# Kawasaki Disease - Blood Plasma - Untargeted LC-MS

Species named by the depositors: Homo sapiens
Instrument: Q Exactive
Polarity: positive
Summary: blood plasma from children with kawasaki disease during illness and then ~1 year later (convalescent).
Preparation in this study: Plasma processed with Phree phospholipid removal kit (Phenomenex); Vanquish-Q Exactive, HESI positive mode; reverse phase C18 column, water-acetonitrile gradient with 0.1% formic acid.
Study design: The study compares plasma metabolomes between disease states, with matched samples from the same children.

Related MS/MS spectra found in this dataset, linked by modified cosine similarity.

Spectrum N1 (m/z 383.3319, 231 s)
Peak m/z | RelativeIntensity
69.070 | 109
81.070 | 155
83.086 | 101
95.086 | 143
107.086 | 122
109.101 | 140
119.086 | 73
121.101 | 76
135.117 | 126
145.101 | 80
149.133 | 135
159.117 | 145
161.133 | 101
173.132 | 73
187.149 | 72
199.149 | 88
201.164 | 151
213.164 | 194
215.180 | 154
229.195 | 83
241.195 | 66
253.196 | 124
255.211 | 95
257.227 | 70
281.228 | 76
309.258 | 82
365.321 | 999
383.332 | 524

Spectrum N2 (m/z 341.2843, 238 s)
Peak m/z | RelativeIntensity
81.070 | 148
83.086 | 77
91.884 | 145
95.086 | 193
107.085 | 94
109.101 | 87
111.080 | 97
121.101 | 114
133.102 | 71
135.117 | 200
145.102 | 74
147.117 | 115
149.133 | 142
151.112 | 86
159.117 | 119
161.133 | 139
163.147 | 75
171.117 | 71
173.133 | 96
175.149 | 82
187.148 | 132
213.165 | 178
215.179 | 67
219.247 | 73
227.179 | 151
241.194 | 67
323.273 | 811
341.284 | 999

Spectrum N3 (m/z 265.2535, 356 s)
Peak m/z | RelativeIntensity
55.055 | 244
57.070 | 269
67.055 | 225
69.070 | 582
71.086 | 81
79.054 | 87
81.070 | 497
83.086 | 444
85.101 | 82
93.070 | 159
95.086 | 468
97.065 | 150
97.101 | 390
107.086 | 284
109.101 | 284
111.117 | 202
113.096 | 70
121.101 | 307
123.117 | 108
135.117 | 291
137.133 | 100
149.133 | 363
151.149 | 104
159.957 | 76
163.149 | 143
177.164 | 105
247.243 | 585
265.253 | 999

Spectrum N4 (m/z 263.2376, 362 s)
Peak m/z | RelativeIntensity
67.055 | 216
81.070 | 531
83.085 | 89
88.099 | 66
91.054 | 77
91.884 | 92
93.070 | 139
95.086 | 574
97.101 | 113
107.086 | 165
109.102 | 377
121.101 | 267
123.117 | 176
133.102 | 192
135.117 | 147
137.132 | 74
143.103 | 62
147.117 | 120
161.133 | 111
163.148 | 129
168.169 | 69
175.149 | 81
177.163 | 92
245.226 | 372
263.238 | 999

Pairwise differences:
N4 to N3: +2.016, +H2
N3 to N2: +76.031, +C6H4
N2 to N1: +42.048, +C3H6

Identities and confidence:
N3: The precursor loses H2O (water) to 247.243. [M+H-H2O]+ of FA 18:1, C18H34O2; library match, given at the level the spectrum supports. Belongs to fatty acid.
N4: Ion formula C18H31O+; adduct and structure open. Class: Fatty Acyls.
N2: Ion formula C24H37O+; adduct and structure open. Class: Steroids and steroid derivatives.
N1: Ion formula C27H43O+; adduct and structure open. Class: Steroids and steroid derivatives.
